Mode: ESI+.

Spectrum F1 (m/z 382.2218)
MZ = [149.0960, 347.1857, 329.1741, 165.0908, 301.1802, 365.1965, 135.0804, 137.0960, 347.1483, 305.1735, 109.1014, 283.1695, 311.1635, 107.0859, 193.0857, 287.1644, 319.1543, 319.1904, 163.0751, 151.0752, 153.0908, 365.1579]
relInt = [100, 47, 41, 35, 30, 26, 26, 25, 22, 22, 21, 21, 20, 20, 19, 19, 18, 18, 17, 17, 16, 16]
Likely formula C20H28O6 ([M+NH4]+, ion C20H32NO6+). RT = 7.2 min.
Chance of each structure for C20H28O6 [M+NH4]+: Amarolide, CC1CC(O)C(=O)C2(C)C1CC1OC(=O)CC3C(C)C(=O)C(O)C2C13C 0.12; none of these 0.88
Peak formulas, by exact mass: 107.0859: C8H11+; 109.1014: C8H13+; 137.0960: C9H13O+; 149.0960: C10H13O+; 151.0752: C9H11O2+; 153.0908: C9H13O2+; 163.0751: C10H11O2+; 165.0908: C10H13O2+; 193.0857: C11H13O3+ (loss of C9H19NO3); 283.1695: C19H23O2+ (loss of CH9NO4); 287.1644: C18H23O3+ (loss of C2H9NO3); 301.1802: C19H25O3+ (loss of CH7NO3); 319.1543: C18H23O5+ (loss of C2H9NO); 319.1904: C19H27O4+ (loss of CH5NO2); 347.1857: C20H27O5+ (loss of H2O + NH3); 365.1965: C20H29O6+ (loss of NH3)

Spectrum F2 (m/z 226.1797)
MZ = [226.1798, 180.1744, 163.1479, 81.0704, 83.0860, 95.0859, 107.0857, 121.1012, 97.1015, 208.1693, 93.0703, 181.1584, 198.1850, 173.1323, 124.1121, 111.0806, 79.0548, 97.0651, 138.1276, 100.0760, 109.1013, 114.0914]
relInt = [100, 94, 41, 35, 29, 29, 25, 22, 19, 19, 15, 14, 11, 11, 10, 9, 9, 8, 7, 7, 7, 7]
The ion is C13H24NO2+. RT = 7.1 min.
Chance of each structure: 13-amino-13-oxotridecanoic acid, NC(=O)CCCCCCCCCCCC(=O)O as [M+H-H2O]+ (in silico) 0.09; azacyclotetradecane-2,14-dione, O=C1CCCCCCCCCCCC(=O)N1 as [M+H]+ 0.03; 12-(methylamino)-12-oxododecanoic acid, CNC(=O)CCCCCCCCCCC(=O)O as [M+H-H2O]+ 0.03; none of these 0.85
Peak formulas, by exact mass: 79.0548: C6H7+ (loss of C7H17NO2); 81.0704: C6H9+ (loss of C7H15NO2); 83.0860: C6H11+ (loss of C7H13NO2); 93.0703: C7H9+ (loss of C6H15NO2); 95.0859: C7H11+ (loss of C6H13NO2); 97.0651: C6H9O+ (loss of C7H15NO); 97.1015: C7H13+ (loss of C6H11NO2); 100.0760: C5H10NO+ (loss of C8H14O); 107.0857: C8H11+ (loss of C5H13NO2); 109.1013: C8H13+ (loss of C5H11NO2); 111.0806: C7H11O+ (loss of C6H13NO); 114.0914: C6H12NO+ (loss of C7H12O); 121.1012: C9H13+ (loss of C4H11NO2); 124.1121: C8H14N+ (loss of C5H10O2); 138.1276: C9H16N+ (loss of C4H8O2); 163.1479: C12H19+ (loss of CH5NO2); 173.1323: C13H17+ (loss of 2 H2O + NH3); 180.1744: C12H22N+ (loss of CH2O2); 181.1584: C12H21O+ (loss of CH3NO); 198.1850: C12H24NO+ (loss of CO); 208.1693: C13H22NO+ (loss of H2O); 226.1798: C13H24NO2+ (precursor)

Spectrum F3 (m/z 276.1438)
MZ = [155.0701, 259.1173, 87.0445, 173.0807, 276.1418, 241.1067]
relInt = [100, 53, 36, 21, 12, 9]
The ion is C12H22NO6+. RT = 6.8 min.
Peak formulas, by exact mass: 87.0445: C4H7O2+ (loss of C8H15NO4); 155.0701: C8H11O3+ (loss of C4H11NO3); 173.0807: C8H13O4+ (loss of C4H9NO2); 241.1067: C12H17O5+ (loss of H2O + NH3); 259.1173: C12H19O6+ (loss of NH3); 276.1418: C12H22NO6+ (precursor)

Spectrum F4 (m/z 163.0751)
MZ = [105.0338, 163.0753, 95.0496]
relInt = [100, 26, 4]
The ion is C10H11O2+. RT = 7.4 min.
Peak formulas, by exact mass: 95.0496: C6H7O+ (loss of C4H4O); 105.0338: C7H5O+ (loss of C3H6O); 163.0753: C10H11O2+ (precursor)

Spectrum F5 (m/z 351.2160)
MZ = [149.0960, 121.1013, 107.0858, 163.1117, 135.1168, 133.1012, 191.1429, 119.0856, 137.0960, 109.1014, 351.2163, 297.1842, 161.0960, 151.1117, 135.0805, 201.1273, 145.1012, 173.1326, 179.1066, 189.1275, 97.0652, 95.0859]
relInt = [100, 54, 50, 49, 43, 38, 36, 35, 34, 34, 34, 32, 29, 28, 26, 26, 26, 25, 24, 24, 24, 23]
Likely formula C20H30O5 ([M+H]+, ion C20H31O5+). RT = 7.1 min.
Peak formulas, by exact mass: 95.0859: C7H11+; 97.0652: C6H9O+; 107.0858: C8H11+; 109.1014: C8H13+; 119.0856: C9H11+; 121.1013: C9H13+; 133.1012: C10H13+; 135.1168: C10H15+; 137.0960: C9H13O+; 145.1012: C11H13+; 149.0960: C10H13O+; 151.1117: C10H15O+; 161.0960: C11H13O+ (loss of C9H18O4); 163.1117: C11H15O+ (loss of C9H16O4); 173.1326: C13H17+ (loss of C7H14O5); 179.1066: C11H15O2+ (loss of C9H16O3); 189.1275: C13H17O+ (loss of C7H14O4); 191.1429: C13H19O+ (loss of C7H12O4); 201.1273: C14H17O+ (loss of C6H14O4); 351.2163: C20H31O5+ (precursor)

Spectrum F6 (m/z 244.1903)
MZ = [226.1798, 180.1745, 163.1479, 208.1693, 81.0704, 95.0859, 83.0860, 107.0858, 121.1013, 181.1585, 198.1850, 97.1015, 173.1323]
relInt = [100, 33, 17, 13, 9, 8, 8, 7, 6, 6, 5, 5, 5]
Likely formula C13H25NO3 ([M+H]+, ion C13H26NO3+). Class: Fatty Acyls. RT = 7.1 min.
Chance of each structure for C13H25NO3 [M+H]+: 13-amino-13-oxotridecanoic acid, NC(=O)CCCCCCCCCCCC(=O)O (in silico) 0.21; none of these 0.79
Peak formulas, by exact mass: 81.0704: C6H9+ (loss of C7H17NO3); 83.0860: C6H11+ (loss of C7H15NO3); 95.0859: C7H11+ (loss of C6H15NO3); 97.1015: C7H13+ (loss of C6H13NO3); 107.0858: C8H11+ (loss of C5H15NO3); 121.1013: C9H13+ (loss of C4H13NO3); 163.1479: C12H19+ (loss of CH7NO3); 173.1323: C13H17+ (loss of H9NO3); 180.1745: C12H22N+ (loss of CH2O2 + H2O); 181.1585: C12H21O+ (loss of CH5NO2); 198.1850: C12H24NO+ (loss of CH2O2); 208.1693: C13H22NO+ (loss of 2 H2O); 226.1798: C13H24NO2+ (loss of H2O)

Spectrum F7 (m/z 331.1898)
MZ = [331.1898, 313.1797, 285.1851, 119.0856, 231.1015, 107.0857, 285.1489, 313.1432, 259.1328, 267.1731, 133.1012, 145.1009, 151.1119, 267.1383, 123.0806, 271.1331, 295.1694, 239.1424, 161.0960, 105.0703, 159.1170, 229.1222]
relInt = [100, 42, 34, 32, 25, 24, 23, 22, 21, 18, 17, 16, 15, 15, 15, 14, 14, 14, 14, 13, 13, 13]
The ion is C20H27O4+. RT = 7.2 min.
Peak formulas, by exact mass: 105.0703: C8H9+; 107.0857: C8H11+; 119.0856: C9H11+; 123.0806: C8H11O+; 133.1012: C10H13+ (loss of C10H14O4); 145.1009: C11H13+ (loss of C9H14O4); 151.1119: C10H15O+ (loss of C10H12O3); 159.1170: C12H15+ (loss of C8H12O4); 161.0960: C11H13O+ (loss of C9H14O3); 229.1222: C15H17O2+ (loss of C5H10O2); 231.1015: C14H15O3+ (loss of C6H12O); 259.1328: C16H19O3+ (loss of C4H8O); 267.1383: C18H19O2+ (loss of C2H8O2); 271.1331: C17H19O3+ (loss of C3H8O); 285.1489: C18H21O3+ (loss of C2H6O); 285.1851: C19H25O2+ (loss of CH2O2); 295.1694: C20H23O2+ (loss of 2 H2O); 313.1797: C20H25O3+ (loss of H2O); 331.1898: C20H27O4+ (precursor)

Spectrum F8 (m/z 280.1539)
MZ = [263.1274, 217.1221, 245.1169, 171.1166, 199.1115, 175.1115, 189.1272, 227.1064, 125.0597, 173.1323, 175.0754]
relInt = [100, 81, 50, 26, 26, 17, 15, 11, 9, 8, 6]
Likely formula C15H18O4 ([M+NH4]+, ion C15H22NO4+). Class: Prenol lipids. RT = 7.0 min.
Peak formulas, by exact mass: 125.0597: C7H9O2+ (loss of C8H13NO2); 171.1166: C13H15+ (loss of C2H7NO4); 173.1323: C13H17+ (loss of C2H5NO4); 175.0754: C11H11O2+ (loss of C4H11NO2); 175.1115: C12H15O+ (loss of C3H7NO3); 189.1272: C13H17O+ (loss of C2H5NO3); 199.1115: C14H15O+ (loss of CH7NO3); 217.1221: C14H17O2+ (loss of CH5NO2); 227.1064: C15H15O2+ (loss of 2 H2O + NH3); 245.1169: C15H17O3+ (loss of H2O + NH3); 263.1274: C15H19O4+ (loss of NH3)

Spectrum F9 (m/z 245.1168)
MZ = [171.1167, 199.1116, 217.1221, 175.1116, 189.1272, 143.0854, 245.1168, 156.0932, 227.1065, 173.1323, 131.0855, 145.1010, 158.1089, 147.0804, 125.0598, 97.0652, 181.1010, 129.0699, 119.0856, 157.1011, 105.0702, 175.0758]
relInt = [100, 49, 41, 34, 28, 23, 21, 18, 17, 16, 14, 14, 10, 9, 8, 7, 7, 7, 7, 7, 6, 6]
The ion is C15H17O3+. RT = 7.0 min.
Peak formulas, by exact mass: 97.0652: C6H9O+ (loss of C9H8O2); 105.0702: C8H9+ (loss of C7H8O3); 119.0856: C9H11+ (loss of C6H6O3); 125.0598: C7H9O2+ (loss of C8H8O); 129.0699: C10H9+ (loss of C5H8O3); 131.0855: C10H11+ (loss of C5H6O3); 143.0854: C11H11+ (loss of C4H6O3); 145.1010: C11H13+ (loss of C4H4O3); 147.0804: C10H11O+ (loss of C5H6O2); 156.0932: C12H12+•; 157.1011: C12H13+ (loss of C3H4O3); 171.1167: C13H15+ (loss of C2H2O3); 173.1323: C13H17+ (loss of C2O3); 175.0758: C11H11O2+ (loss of C4H6O); 175.1116: C12H15O+ (loss of C3H2O2); 181.1010: C14H13+ (loss of CH2O2 + H2O); 189.1272: C13H17O+ (loss of C2O2); 199.1116: C14H15O+ (loss of CH2O2); 217.1221: C14H17O2+ (loss of CO); 227.1065: C15H15O2+ (loss of H2O); 245.1168: C15H17O3+ (precursor)

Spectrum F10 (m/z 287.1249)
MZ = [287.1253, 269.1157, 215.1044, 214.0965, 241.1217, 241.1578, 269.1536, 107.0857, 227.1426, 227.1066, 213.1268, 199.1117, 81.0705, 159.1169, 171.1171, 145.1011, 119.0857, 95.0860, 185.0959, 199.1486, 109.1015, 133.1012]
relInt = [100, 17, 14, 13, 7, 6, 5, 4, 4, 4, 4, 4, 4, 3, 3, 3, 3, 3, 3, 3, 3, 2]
Likely formula C15H20O4 ([M+Na]+, ion C15H20NaO4+). RT = 7.0 min.
Chance of each structure for C15H20O4 [M+Na]+: Gamma-CEHC, Cc1c(O)cc2c(c1C)OC(C)(CCC(=O)O)CC2 0.20; none of these 0.80
Peak formulas, by exact mass: 81.0705: C6H9+; 95.0860: C7H11+ (loss of C8H9NaO4); 107.0857: C8H11+ (loss of C7H9NaO4); 109.1015: C8H13+ (loss of C7H7NaO4); 119.0857: C9H11+ (loss of C6H9NaO4); 133.1012: C10H13+ (loss of C5H7NaO4); 145.1011: C11H13+ (loss of C4H7NaO4); 159.1169: C12H15+ (loss of C3H5NaO4); 171.1171: C13H15+ (loss of C2H5NaO4); 185.0959: C13H13O+ (loss of C2H7NaO3); 199.1117: C14H15O+ (loss of CH5NaO3); 214.0965: C12H15NaO2+•; 215.1044: C12H16NaO2+ (loss of C3H4O2); 227.1066: C15H15O2+ (loss of H5NaO2); 269.1157: C15H18NaO3+ (loss of H2O); 287.1253: C15H20NaO4+ (precursor)

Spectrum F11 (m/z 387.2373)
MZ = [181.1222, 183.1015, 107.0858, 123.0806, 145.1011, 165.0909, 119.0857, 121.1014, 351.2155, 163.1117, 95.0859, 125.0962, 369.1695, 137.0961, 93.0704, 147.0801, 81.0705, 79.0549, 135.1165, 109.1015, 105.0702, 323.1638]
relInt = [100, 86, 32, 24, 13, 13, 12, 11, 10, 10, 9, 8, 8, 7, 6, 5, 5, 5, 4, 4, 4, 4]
Likely formula C20H34O7 ([M+H]+, ion C20H35O7+). RT = 7.3 min.
Peak formulas, by exact mass: 79.0549: C6H7+; 81.0705: C6H9+; 93.0704: C7H9+; 95.0859: C7H11+; 105.0702: C8H9+; 107.0858: C8H11+; 109.1015: C8H13+; 119.0857: C9H11+; 121.1014: C9H13+; 123.0806: C8H11O+; 125.0962: C8H13O+; 135.1165: C10H15+; 137.0961: C9H13O+; 145.1011: C11H13+; 147.0801: C10H11O+; 163.1117: C11H15O+; 165.0909: C10H13O2+; 181.1222: C11H17O2+; 183.1015: C10H15O3+

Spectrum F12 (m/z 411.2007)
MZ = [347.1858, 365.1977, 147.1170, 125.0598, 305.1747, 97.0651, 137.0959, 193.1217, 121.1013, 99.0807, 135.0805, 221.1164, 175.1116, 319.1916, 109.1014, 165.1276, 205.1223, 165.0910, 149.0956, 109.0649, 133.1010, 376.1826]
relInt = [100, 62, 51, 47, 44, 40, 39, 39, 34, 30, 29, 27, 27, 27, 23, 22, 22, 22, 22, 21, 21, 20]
Ion formula probably C21H31O8+. RT = 7.0 min.
Peak formulas, by exact mass: 97.0651: C6H9O+; 99.0807: C6H11O+; 109.0649: C7H9O+; 109.1014: C8H13+; 121.1013: C9H13+; 125.0598: C7H9O2+; 133.1010: C10H13+; 137.0959: C9H13O+; 147.1170: C11H15+; 149.0956: C10H13O+; 165.0910: C10H13O2+; 165.1276: C11H17O+; 175.1116: C12H15O+; 193.1217: C12H17O2+; 205.1223: C13H17O2+; 305.1747: C18H25O4+ (loss of C3H6O4); 319.1916: C19H27O4+ (loss of C2H4O4); 347.1858: C20H27O5+ (loss of CH2O2 + H2O); 365.1977: C20H29O6+ (loss of CH2O2)

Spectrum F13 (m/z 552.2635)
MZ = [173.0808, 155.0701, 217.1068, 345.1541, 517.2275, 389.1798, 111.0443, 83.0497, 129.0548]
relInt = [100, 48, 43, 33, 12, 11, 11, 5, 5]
Likely formula C24H38O13 ([M+NH4]+, ion C24H42NO13+). Class: Carboxylic acids and derivatives. RT = 7.1 min.
Chance of each structure for C24H38O13 [M+NH4]+: O=C(O)CCCCC(=O)OCCOC(=O)CCCCC(=O)OCCOC(=O)CCCCC(=O)OCCO (in silico) 0.08; O=C(O)CCCCC(=O)OCCOCCOC(=O)CCCCC(=O)OCCOC(=O)CCCCC(=O)O (in silico) 0.03; none of these 0.89
Peak formulas, by exact mass: 83.0497: C5H7O+; 111.0443: C6H7O2+; 129.0548: C6H9O3+; 155.0701: C8H11O3+; 173.0808: C8H13O4+; 217.1068: C10H17O5+; 345.1541: C16H25O8+; 517.2275: C24H37O12+ (loss of H2O + NH3)

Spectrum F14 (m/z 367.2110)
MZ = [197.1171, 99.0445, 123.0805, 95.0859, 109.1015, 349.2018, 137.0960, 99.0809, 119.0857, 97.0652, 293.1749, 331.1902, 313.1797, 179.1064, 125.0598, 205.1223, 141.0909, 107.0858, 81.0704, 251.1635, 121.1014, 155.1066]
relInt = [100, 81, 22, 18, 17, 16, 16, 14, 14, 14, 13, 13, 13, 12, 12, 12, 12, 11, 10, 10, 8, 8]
The ion is C20H31O6+. RT = 7.4 min.
Peak formulas, by exact mass: 81.0704: C6H9+; 95.0859: C7H11+; 97.0652: C6H9O+; 99.0445: C5H7O2+; 99.0809: C6H11O+; 107.0858: C8H11+; 109.1015: C8H13+; 119.0857: C9H11+; 121.1014: C9H13+; 123.0805: C8H11O+; 125.0598: C7H9O2+; 137.0960: C9H13O+; 141.0909: C8H13O2+; 155.1066: C9H15O2+; 179.1064: C11H15O2+ (loss of C9H16O4); 197.1171: C11H17O3+ (loss of C9H14O3); 205.1223: C13H17O2+ (loss of C7H14O4); 293.1749: C17H25O4+ (loss of C3H6O2); 313.1797: C20H25O3+ (loss of 3 H2O); 331.1902: C20H27O4+ (loss of 2 H2O); 349.2018: C20H29O5+ (loss of H2O)

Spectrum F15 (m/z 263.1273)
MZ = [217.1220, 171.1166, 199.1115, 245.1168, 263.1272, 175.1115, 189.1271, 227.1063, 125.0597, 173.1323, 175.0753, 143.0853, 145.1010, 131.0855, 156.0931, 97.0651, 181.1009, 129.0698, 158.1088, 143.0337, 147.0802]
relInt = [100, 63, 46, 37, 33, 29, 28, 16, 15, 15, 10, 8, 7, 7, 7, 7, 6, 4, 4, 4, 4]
Likely formula C15H18O4 ([M+H]+, ion C15H19O4+). Class: Prenol lipids. RT = 7.1 min.
Peak formulas, by exact mass: 97.0651: C6H9O+ (loss of C9H10O3); 125.0597: C7H9O2+ (loss of C8H10O2); 129.0698: C10H9+ (loss of C5H10O4); 131.0855: C10H11+ (loss of C5H8O4); 143.0337: C6H7O4+ (loss of C9H12); 143.0853: C11H11+ (loss of C4H8O4); 145.1010: C11H13+ (loss of C4H6O4); 147.0802: C10H11O+ (loss of C5H8O3); 171.1166: C13H15+ (loss of C2H4O4); 173.1323: C13H17+ (loss of C2H2O4); 175.0753: C11H11O2+ (loss of C4H8O2); 175.1115: C12H15O+ (loss of C3H4O3); 181.1009: C14H13+ (loss of CH6O4); 189.1271: C13H17O+ (loss of C2H2O3); 199.1115: C14H15O+ (loss of CH2O2 + H2O); 217.1220: C14H17O2+ (loss of CH2O2); 227.1063: C15H15O2+ (loss of 2 H2O); 245.1168: C15H17O3+ (loss of H2O); 263.1272: C15H19O4+ (precursor)

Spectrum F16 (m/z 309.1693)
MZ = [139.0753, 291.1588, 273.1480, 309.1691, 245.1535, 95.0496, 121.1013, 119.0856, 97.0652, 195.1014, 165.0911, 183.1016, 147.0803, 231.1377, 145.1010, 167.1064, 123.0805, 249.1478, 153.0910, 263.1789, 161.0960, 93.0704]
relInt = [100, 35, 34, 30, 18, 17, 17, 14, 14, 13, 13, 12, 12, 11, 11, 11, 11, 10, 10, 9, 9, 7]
The ion is C17H25O5+. RT = 6.9 min.
Peak formulas, by exact mass: 93.0704: C7H9+; 95.0496: C6H7O+; 97.0652: C6H9O+; 119.0856: C9H11+ (loss of C8H14O5); 121.1013: C9H13+ (loss of C8H12O5); 123.0805: C8H11O+ (loss of C9H14O4); 139.0753: C8H11O2+ (loss of C9H14O3); 145.1010: C11H13+ (loss of C6H12O5); 147.0803: C10H11O+ (loss of C7H14O4); 153.0910: C9H13O2+ (loss of C8H12O3); 161.0960: C11H13O+ (loss of C6H12O4); 165.0911: C10H13O2+ (loss of C7H12O3); 167.1064: C10H15O2+ (loss of C7H10O3); 183.1016: C10H15O3+ (loss of C7H10O2); 195.1014: C11H15O3+ (loss of C6H10O2); 231.1377: C15H19O2+ (loss of C2H6O3); 245.1535: C16H21O2+ (loss of CH2O2 + H2O); 291.1588: C17H23O4+ (loss of H2O); 309.1691: C17H25O5+ (precursor)

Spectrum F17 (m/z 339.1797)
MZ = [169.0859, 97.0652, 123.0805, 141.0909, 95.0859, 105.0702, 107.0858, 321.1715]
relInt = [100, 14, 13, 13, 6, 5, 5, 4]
Likely formula C18H26O6 ([M+H]+, ion C18H27O6+). RT = 6.9 min.
Peak formulas, by exact mass: 95.0859: C7H11+; 97.0652: C6H9O+; 105.0702: C8H9+; 107.0858: C8H11+; 123.0805: C8H11O+; 141.0909: C8H13O2+ (loss of C10H14O4); 169.0859: C9H13O3+ (loss of C9H14O3)

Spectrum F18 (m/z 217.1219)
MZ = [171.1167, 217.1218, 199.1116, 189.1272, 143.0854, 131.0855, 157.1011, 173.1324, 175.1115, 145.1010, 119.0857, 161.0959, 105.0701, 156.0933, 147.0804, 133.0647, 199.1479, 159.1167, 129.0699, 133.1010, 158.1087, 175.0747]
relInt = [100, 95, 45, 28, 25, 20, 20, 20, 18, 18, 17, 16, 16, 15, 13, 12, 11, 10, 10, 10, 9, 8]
The ion is C14H17O2+. RT = 7.1 min.
Peak formulas, by exact mass: 105.0701: C8H9+ (loss of C6H8O2); 119.0857: C9H11+ (loss of C5H6O2); 129.0699: C10H9+ (loss of C4H8O2); 131.0855: C10H11+ (loss of C4H6O2); 133.0647: C9H9O+ (loss of C5H8O); 133.1010: C10H13+ (loss of C4H4O2); 143.0854: C11H11+ (loss of C3H6O2); 145.1010: C11H13+ (loss of C3H4O2); 147.0804: C10H11O+ (loss of C4H6O); 156.0933: C12H12+•; 157.1011: C12H13+ (loss of C2H4O2); 159.1167: C12H15+ (loss of C2H2O2); 161.0959: C11H13O+ (loss of C3H4O); 171.1167: C13H15+ (loss of CH2O2); 173.1324: C13H17+ (loss of CO2); 175.1115: C12H15O+ (loss of C2H2O); 189.1272: C13H17O+ (loss of CO); 199.1116: C14H15O+ (loss of H2O); 217.1218: C14H17O2+ (precursor)

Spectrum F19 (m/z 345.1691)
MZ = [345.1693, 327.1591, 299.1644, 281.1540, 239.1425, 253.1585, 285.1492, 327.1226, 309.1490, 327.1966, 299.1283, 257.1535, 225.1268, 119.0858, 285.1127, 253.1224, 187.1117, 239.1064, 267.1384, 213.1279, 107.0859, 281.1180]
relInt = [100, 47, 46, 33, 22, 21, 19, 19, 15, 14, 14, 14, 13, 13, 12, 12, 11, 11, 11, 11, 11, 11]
The ion is C20H25O5+. RT = 6.8 min.
Peak formulas, by exact mass: 107.0859: C8H11+; 119.0858: C9H11+; 187.1117: C13H15O+ (loss of C7H10O4); 213.1279: C15H17O+ (loss of C5H8O4); 239.1064: C16H15O2+ (loss of C4H10O3); 253.1224: C17H17O2+ (loss of C3H8O3); 253.1585: C18H21O+ (loss of C2H4O4); 257.1535: C17H21O2+ (loss of C3H4O3); 267.1384: C18H19O2+ (loss of C2H6O3); 281.1180: C18H17O3+ (loss of C2H8O2); 281.1540: C19H21O2+ (loss of CH2O2 + H2O); 285.1127: C17H17O4+ (loss of C3H8O); 285.1492: C18H21O3+ (loss of C2H4O2); 299.1283: C18H19O4+ (loss of C2H6O); 299.1644: C19H23O3+ (loss of CH2O2); 309.1490: C20H21O3+ (loss of 2 H2O); 327.1591: C20H23O4+ (loss of H2O); 345.1693: C20H25O5+ (precursor)

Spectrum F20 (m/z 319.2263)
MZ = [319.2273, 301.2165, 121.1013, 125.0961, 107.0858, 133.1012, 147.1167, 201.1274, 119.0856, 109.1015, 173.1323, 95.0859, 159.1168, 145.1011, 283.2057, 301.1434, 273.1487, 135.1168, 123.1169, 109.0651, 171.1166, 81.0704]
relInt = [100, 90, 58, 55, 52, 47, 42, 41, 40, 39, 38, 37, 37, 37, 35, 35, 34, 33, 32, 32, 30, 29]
The ion is C20H31O3+. RT = 6.9 min.
Peak formulas, by exact mass: 81.0704: C6H9+; 95.0859: C7H11+; 107.0858: C8H11+; 109.0651: C7H9O+; 109.1015: C8H13+; 119.0856: C9H11+; 121.1013: C9H13+ (loss of C11H18O3); 123.1169: C9H15+ (loss of C11H16O3); 125.0961: C8H13O+ (loss of C12H18O2); 133.1012: C10H13+ (loss of C10H18O3); 135.1168: C10H15+ (loss of C10H16O3); 145.1011: C11H13+ (loss of C9H18O3); 147.1167: C11H15+ (loss of C9H16O3); 159.1168: C12H15+ (loss of C8H16O3); 171.1166: C13H15+ (loss of C7H16O3); 173.1323: C13H17+ (loss of C7H14O3); 201.1274: C14H17O+ (loss of C6H14O2); 283.2057: C20H27O+ (loss of 2 H2O); 301.2165: C20H29O2+ (loss of H2O); 319.2273: C20H31O3+ (precursor)

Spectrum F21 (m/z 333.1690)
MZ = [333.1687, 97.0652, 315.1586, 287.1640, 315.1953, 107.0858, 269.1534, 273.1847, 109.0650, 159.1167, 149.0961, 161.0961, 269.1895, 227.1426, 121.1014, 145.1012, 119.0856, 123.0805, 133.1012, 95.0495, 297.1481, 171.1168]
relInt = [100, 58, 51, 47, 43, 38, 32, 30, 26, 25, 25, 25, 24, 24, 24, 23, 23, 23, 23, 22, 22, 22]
The ion is C19H25O5+. RT = 6.9 min.
Peak formulas, by exact mass: 95.0495: C6H7O+; 97.0652: C6H9O+; 107.0858: C8H11+; 109.0650: C7H9O+; 119.0856: C9H11+; 121.1014: C9H13+; 123.0805: C8H11O+; 133.1012: C10H13+; 145.1012: C11H13+ (loss of C8H12O5); 149.0961: C10H13O+ (loss of C9H12O4); 159.1167: C12H15+ (loss of C7H10O5); 161.0961: C11H13O+ (loss of C8H12O4); 171.1168: C13H15+ (loss of C6H10O5); 227.1426: C16H19O+ (loss of C3H6O4); 269.1534: C18H21O2+ (loss of CH2O2 + H2O); 287.1640: C18H23O3+ (loss of CH2O2); 333.1687: C19H25O5+ (precursor)

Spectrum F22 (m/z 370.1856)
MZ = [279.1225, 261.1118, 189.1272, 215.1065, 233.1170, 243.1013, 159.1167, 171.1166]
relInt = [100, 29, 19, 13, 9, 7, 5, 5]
Likely formula C18H24O7 ([M+NH4]+, ion C18H28NO7+). RT = 7.5 min.
Peak formulas, by exact mass: 159.1167: C12H15+; 171.1166: C13H15+ (loss of C5H13NO7); 189.1272: C13H17O+ (loss of C5H11NO6); 233.1170: C14H17O3+ (loss of C4H11NO4); 243.1013: C15H15O3+ (loss of C3H13NO4); 261.1118: C15H17O4+ (loss of C3H11NO3); 279.1225: C15H19O5+ (loss of C3H9NO2)

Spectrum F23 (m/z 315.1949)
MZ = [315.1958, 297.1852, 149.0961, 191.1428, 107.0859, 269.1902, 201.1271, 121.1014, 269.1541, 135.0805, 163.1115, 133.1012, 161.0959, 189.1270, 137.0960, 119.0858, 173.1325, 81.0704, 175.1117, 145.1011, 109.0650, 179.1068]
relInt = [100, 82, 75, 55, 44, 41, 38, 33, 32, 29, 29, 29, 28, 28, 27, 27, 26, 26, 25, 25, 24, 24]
The ion is C20H27O3+. RT = 7.2 min.
Chance of each structure: 4-Oxoretinoic acid, CC(C=CC1=C(C)C(=O)CCC1(C)C)=CC=CC(C)=CC(=O)O as [M+H]+ 0.30; dihydroxyretinoate, CC(C=CC1=C(C)C(O)CCC1(C)CO)=CC=CC(C)=CC(=O)O as [M+H-H2O]+ 0.03; none of these 0.67
Peak formulas, by exact mass: 81.0704: C6H9+; 107.0859: C8H11+; 109.0650: C7H9O+; 119.0858: C9H11+ (loss of C11H16O3); 121.1014: C9H13+ (loss of C11H14O3); 133.1012: C10H13+ (loss of C10H14O3); 137.0960: C9H13O+ (loss of C11H14O2); 145.1011: C11H13+ (loss of C9H14O3); 149.0961: C10H13O+ (loss of C10H14O2); 161.0959: C11H13O+ (loss of C9H14O2); 163.1115: C11H15O+ (loss of C9H12O2); 173.1325: C13H17+ (loss of C7H10O3); 175.1117: C12H15O+ (loss of C8H12O2); 179.1068: C11H15O2+ (loss of C9H12O); 189.1270: C13H17O+ (loss of C7H10O2); 191.1428: C13H19O+ (loss of C7H8O2); 201.1271: C14H17O+ (loss of C6H10O2); 269.1541: C18H21O2+ (loss of C2H6O); 269.1902: C19H25O+ (loss of CH2O2); 297.1852: C20H25O2+ (loss of H2O); 315.1958: C20H27O3+ (precursor)

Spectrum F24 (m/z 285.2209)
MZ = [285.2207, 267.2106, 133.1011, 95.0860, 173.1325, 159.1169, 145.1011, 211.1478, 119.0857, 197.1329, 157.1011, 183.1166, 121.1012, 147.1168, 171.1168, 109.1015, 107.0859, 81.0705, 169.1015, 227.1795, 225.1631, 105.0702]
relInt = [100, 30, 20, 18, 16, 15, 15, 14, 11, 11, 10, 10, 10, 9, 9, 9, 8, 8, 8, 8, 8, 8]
The ion is C20H29O+. RT = 7.2 min.
Peak formulas, by exact mass: 81.0705: C6H9+; 95.0860: C7H11+ (loss of C13H18O); 105.0702: C8H9+ (loss of C12H20O); 107.0859: C8H11+ (loss of C12H18O); 109.1015: C8H13+ (loss of C12H16O); 119.0857: C9H11+ (loss of C11H18O); 121.1012: C9H13+ (loss of C11H16O); 133.1011: C10H13+ (loss of C10H16O); 145.1011: C11H13+ (loss of C9H16O); 147.1168: C11H15+ (loss of C9H14O); 157.1011: C12H13+ (loss of C8H16O); 159.1169: C12H15+ (loss of C8H14O); 169.1015: C13H13+ (loss of C7H16O); 171.1168: C13H15+ (loss of C7H14O); 173.1325: C13H17+ (loss of C7H12O); 183.1166: C14H15+ (loss of C6H14O); 197.1329: C15H17+ (loss of C5H12O); 211.1478: C16H19+ (loss of C4H10O); 227.1795: C17H23+ (loss of C3H6O); 267.2106: C20H27+ (loss of H2O); 285.2207: C20H29O+ (precursor)

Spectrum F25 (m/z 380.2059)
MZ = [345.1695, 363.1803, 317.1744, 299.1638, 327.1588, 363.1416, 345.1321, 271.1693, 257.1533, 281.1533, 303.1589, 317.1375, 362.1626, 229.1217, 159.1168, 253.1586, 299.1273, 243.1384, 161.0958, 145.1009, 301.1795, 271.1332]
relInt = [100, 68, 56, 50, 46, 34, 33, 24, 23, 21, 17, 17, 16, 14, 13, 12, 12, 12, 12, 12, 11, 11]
Likely formula C20H26O6 ([M+NH4]+, ion C20H30NO6+). RT = 6.8 min.
Peak formulas, by exact mass: 145.1009: C11H13+; 159.1168: C12H15+; 161.0958: C11H13O+; 243.1384: C16H19O2+ (loss of C4H11NO4); 253.1586: C18H21O+ (loss of C2H9NO5); 257.1533: C17H21O2+ (loss of C3H9NO4); 271.1332: C17H19O3+ (loss of C3H11NO3); 271.1693: C18H23O2+ (loss of C2H7NO4); 281.1533: C19H21O2+ (loss of CH9NO4); 301.1795: C19H25O3+ (loss of CH5NO3); 303.1589: C18H23O4+ (loss of C2H7NO2); 317.1744: C19H25O4+ (loss of CH5NO2); 327.1588: C20H23O4+ (loss of 2 H2O + NH3); 345.1695: C20H25O5+ (loss of H2O + NH3); 363.1803: C20H27O6+ (loss of NH3)

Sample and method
Source given for the study: environmental samples
Instrument: Q Exactive
Preparation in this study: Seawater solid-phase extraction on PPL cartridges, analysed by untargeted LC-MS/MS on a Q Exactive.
Material: coastal sea water DOM
Extract: PPL solid-phase extraction
Study: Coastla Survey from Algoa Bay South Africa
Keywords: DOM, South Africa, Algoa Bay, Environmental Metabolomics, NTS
